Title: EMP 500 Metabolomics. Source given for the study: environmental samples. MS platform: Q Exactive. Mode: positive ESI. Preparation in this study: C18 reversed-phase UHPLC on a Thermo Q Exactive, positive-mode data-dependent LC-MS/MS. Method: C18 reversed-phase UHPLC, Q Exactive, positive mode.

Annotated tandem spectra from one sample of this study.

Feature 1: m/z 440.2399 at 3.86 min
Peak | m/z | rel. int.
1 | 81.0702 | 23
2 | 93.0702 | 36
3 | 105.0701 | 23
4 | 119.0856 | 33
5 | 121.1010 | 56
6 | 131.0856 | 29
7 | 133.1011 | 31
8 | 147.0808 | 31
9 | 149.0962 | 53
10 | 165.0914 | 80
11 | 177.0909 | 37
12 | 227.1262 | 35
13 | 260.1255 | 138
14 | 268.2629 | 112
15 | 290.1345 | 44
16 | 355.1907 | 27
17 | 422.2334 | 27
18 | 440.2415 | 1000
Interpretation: Ion formula C24H35NNaO5+; adduct and structure open. This ion alone may not settle the call. Estimated probability 0.91.
Annotated peaks: 440.2415 precursor | 355.1907 C22H27O4+ loss of C2H8NNaO | 260.1255 C13H19NNaO3+ | 227.1262 C10H20NaO4+ | 177.0909 C11H13O2+ | 165.0914 C10H13O2+ | 149.0962 C10H13O+ | 147.0808 C10H11O+ | 133.1011 C10H13+ | 131.0856 C10H11+ | 121.1010 C9H13+ | 119.0856 C9H11+ | 105.0701 C8H9+ | 93.0702 C7H9+ | 81.0702 C6H9+

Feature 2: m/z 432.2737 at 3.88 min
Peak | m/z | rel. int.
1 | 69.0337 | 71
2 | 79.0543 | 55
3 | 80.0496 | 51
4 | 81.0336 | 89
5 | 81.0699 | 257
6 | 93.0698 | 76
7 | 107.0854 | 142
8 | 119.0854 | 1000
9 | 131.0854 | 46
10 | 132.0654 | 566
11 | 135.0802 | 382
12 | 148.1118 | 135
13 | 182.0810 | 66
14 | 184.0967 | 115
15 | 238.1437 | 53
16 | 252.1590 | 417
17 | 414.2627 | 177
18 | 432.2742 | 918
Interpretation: Tentative composition C25H38NO5+. Estimated probability 0.79.
Annotated peaks: 432.2742 precursor | 414.2627 C25H36NO4+ loss of H2O | 252.1590 C14H22NO3+ | 238.1437 C13H20NO3+ | 184.0967 C9H14NO3+ | 182.0810 C9H12NO3+ | 148.1118 C10H14N+ | 135.0802 C9H11O+ | 132.0654 C5H10NO3+ | 131.0854 C10H11+ | 119.0854 C9H11+ | 107.0854 C8H11+ | 93.0698 C7H9+ | 81.0699 C6H9+ | 81.0336 C5H5O+ | 80.0496 C5H6N+ | 79.0543 C6H7+ | 69.0337 C4H5O+

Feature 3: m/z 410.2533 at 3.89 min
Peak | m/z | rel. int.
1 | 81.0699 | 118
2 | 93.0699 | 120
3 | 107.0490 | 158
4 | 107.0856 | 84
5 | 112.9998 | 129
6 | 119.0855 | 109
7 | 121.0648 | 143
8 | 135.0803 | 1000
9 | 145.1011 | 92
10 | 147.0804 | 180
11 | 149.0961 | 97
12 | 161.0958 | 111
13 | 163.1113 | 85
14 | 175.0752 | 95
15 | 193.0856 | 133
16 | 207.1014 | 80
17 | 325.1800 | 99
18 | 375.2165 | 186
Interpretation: Ion C22H36NO6+, likely [M+NH4]+ of C22H32O6; structure open. Estimated probability 0.97.
Annotated peaks: 375.2165 C22H31O5+ loss of H2O + NH3 | 325.1800 C21H25O3+ loss of CH11NO3 | 207.1014 C12H15O3+ | 193.0856 C11H13O3+ | 175.0752 C11H11O2+ | 163.1113 C11H15O+ | 161.0958 C11H13O+ | 149.0961 C10H13O+ | 147.0804 C10H11O+ | 145.1011 C11H13+ | 135.0803 C9H11O+ | 121.0648 C8H9O+ | 119.0855 C9H11+ | 107.0856 C8H11+ | 107.0490 C7H7O+ | 93.0699 C7H9+ | 81.0699 C6H9+

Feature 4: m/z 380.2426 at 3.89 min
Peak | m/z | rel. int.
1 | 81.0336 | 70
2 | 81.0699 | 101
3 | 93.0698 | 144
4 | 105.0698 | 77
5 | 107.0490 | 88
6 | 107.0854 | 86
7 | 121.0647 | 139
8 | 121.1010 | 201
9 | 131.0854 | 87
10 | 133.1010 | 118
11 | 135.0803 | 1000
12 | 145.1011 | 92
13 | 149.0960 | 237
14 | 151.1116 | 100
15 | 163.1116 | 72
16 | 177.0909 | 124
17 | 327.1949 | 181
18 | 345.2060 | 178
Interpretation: Ion C21H34NO5+, likely [M+NH4]+ of C21H30O5; structure open. Estimated probability 0.98.
Annotated peaks: 345.2060 C21H29O4+ loss of H2O + NH3 | 327.1949 C21H27O3+ loss of 2 H2O + NH3 | 177.0909 C11H13O2+ | 163.1116 C11H15O+ | 151.1116 C10H15O+ | 149.0960 C10H13O+ | 145.1011 C11H13+ | 135.0803 C9H11O+ | 133.1010 C10H13+ | 131.0854 C10H11+ | 121.1010 C9H13+ | 121.0647 C8H9O+ | 107.0854 C8H11+ | 107.0490 C7H7O+ | 105.0698 C8H9+ | 93.0698 C7H9+ | 81.0699 C6H9+ | 81.0336 C5H5O+
Structure candidates for C21H30O5 [M+NH4]+, most likely first: CC(=CCCC12CC(=O)OC1O2)CC(O)CC(C)CCCc1ccoc1 (9%) | CC(=CCCC1C(=O)OC2OC21)CC(O)CC(C)CCCc1ccoc1 (9%) | none of these (82%)

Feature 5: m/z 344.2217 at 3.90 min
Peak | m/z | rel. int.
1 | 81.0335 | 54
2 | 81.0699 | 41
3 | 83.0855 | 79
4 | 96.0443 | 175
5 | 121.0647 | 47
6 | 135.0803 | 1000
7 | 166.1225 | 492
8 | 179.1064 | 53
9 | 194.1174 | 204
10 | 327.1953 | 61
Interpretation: Ion formula C21H30NO3+; adduct and structure open. Estimated probability 0.94.
Annotated peaks: 327.1953 C21H27O3+ loss of NH3 | 194.1174 C11H16NO2+ | 179.1064 C11H15O2+ | 166.1225 C10H16NO+ | 135.0803 C9H11O+ | 121.0647 C8H9O+ | 96.0443 C5H6NO+ | 83.0855 C6H11+ | 81.0699 C6H9+ | 81.0335 C5H5O+

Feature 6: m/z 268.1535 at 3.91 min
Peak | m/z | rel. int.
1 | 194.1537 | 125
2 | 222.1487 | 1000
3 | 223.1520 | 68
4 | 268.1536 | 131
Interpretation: Ion formula C14H22NO4+; adduct and structure open. Estimated probability 1.00.
Annotated peaks: 268.1536 precursor | 222.1487 C13H20NO2+ loss of CH2O2 | 194.1537 C12H20NO+ loss of C2H2O3

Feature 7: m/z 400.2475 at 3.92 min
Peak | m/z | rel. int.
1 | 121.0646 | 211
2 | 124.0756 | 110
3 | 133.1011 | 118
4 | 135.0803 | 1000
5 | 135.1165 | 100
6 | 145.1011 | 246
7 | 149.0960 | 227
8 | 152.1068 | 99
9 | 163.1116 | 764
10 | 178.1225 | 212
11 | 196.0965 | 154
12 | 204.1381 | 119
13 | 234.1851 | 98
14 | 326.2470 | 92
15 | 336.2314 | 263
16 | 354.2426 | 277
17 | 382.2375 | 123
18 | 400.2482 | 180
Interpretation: Ion formula C24H34NO4+; adduct and structure open. Class: Prenol lipids. Estimated probability 1.00.
Annotated peaks: 400.2482 precursor | 382.2375 C24H32NO3+ loss of H2O | 354.2426 C23H32NO2+ loss of CH2O2 | 336.2314 C23H30NO+ loss of CH2O2 + H2O | 326.2470 C22H32NO+ loss of C2H2O3 | 234.1851 C15H24NO+ | 204.1381 C13H18NO+ | 196.0965 C10H14NO3+ | 178.1225 C11H16NO+ | 163.1116 C11H15O+ | 152.1068 C9H14NO+ | 149.0960 C10H13O+ | 145.1011 C11H13+ | 135.1165 C10H15+ | 135.0803 C9H11O+ | 133.1011 C10H13+ | 124.0756 C7H10NO+ | 121.0646 C8H9O+

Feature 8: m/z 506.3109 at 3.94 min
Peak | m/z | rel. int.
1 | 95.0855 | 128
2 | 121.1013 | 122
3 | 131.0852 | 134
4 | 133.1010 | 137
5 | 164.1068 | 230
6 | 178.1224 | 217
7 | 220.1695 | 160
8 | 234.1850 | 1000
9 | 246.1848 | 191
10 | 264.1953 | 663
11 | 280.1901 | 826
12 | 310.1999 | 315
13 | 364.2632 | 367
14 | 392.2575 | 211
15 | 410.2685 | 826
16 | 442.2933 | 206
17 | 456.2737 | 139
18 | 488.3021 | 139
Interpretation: Ion C28H44NO7+, likely [M+H]+ of C28H43NO7; structure open. Estimated probability 0.92.
Annotated peaks: 488.3021 C28H42NO6+ loss of H2O | 456.2737 C27H38NO5+ loss of CH6O2 | 442.2933 C27H40NO4+ loss of CH2O2 + H2O | 410.2685 C26H36NO3+ loss of C2H8O4 | 392.2575 C26H34NO2+ | 364.2632 C25H34NO+ | 310.1999 C17H28NO4+ | 280.1901 C16H26NO3+ | 264.1953 C16H26NO2+ | 246.1848 C16H24NO+ | 234.1850 C15H24NO+ | 220.1695 C14H22NO+ | 178.1224 C11H16NO+ | 164.1068 C10H14NO+ | 133.1010 C10H13+ | 131.0852 C10H11+ | 121.1013 C9H13+ | 95.0855 C7H11+

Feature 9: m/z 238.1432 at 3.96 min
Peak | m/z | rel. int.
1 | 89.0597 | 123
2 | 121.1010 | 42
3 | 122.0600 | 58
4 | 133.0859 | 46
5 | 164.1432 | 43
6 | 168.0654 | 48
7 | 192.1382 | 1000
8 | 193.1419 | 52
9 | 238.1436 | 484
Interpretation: Ion formula C13H20NO3+; adduct and structure open. Class: Carboxylic acids and derivatives. Estimated probability 1.00.
Annotated peaks: 238.1436 precursor | 192.1382 C12H18NO+ loss of CH2O2 | 168.0654 C8H10NO3+ loss of C5H10 | 164.1432 C11H18N+ loss of C2H2O3 | 122.0600 C7H8NO+ | 121.1010 C9H13+

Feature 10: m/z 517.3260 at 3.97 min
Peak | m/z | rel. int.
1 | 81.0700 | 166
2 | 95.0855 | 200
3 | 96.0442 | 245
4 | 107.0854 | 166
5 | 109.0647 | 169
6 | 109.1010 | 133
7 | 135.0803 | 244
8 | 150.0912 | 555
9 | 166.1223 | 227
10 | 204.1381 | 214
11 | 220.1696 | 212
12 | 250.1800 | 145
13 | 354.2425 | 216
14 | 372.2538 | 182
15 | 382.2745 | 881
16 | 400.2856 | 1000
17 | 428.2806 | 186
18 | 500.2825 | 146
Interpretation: Ion formula C29H45N2O6+; adduct and structure open. Estimated probability 0.99.
Annotated peaks: 428.2806 C26H38NO4+ loss of C3H7NO2 | 400.2856 C25H38NO3+ | 382.2745 C25H36NO2+ | 372.2538 C23H34NO3+ | 354.2425 C23H32NO2+ | 250.1800 C15H24NO2+ | 220.1696 C14H22NO+ | 204.1381 C13H18NO+ | 166.1223 C10H16NO+ | 150.0912 C9H12NO+ | 135.0803 C9H11O+ | 109.1010 C8H13+ | 109.0647 C7H9O+ | 107.0854 C8H11+ | 96.0442 C5H6NO+ | 95.0855 C7H11+ | 81.0700 C6H9+

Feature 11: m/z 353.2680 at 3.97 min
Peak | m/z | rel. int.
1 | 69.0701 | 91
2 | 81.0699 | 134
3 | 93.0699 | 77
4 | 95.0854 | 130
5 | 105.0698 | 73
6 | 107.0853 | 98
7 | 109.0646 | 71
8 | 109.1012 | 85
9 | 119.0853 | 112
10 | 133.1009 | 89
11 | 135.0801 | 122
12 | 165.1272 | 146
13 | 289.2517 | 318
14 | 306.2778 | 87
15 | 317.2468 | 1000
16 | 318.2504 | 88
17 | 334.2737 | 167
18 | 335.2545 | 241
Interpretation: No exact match. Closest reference: FA 18:2;O3 ([M+H-H2O]+ 311.2217), shifted by +42.0470 (+C3H6). Ion formula C21H37O4+. The formula is firmer than the structure.
Annotated peaks: 317.2468 C21H33O2+ loss of 2 H2O | 165.1272 C11H17O+ | 135.0801 C9H11O+ | 133.1009 C10H13+ | 119.0853 C9H11+ | 109.1012 C8H13+ | 109.0646 C7H9O+ | 107.0853 C8H11+ | 105.0698 C8H9+ | 95.0854 C7H11+ | 93.0699 C7H9+ | 81.0699 C6H9+ | 69.0701 C5H9+

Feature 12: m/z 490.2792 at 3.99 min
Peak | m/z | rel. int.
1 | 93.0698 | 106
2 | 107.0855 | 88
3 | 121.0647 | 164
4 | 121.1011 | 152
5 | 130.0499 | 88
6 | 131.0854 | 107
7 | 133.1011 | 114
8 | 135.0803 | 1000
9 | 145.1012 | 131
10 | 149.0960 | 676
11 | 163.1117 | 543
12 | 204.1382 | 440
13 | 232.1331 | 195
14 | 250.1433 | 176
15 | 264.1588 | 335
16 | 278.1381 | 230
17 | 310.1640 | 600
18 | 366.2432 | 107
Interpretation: Ion formula C27H40NO7+; adduct and structure open. Estimated probability 0.96.
Annotated peaks: 366.2432 C24H32NO2+ | 310.1640 C16H24NO5+ | 278.1381 C15H20NO4+ | 264.1588 C15H22NO3+ | 250.1433 C14H20NO3+ | 232.1331 C14H18NO2+ | 204.1382 C13H18NO+ | 163.1117 C11H15O+ | 149.0960 C10H13O+ | 145.1012 C11H13+ | 135.0803 C9H11O+ | 133.1011 C10H13+ | 131.0854 C10H11+ | 130.0499 C5H8NO3+ | 121.1011 C9H13+ | 121.0647 C8H9O+ | 107.0855 C8H11+ | 93.0698 C7H9+
Structure candidates for C27H39NO7 [M+H]+, most likely first: Isomigrastatin, COC1C=CCCC=CC(=O)OC(C(C)=CC(C)C(=O)CCCC2CC(=O)N=C(O)C2)C(C)C1O (10%) | none of these (90%)
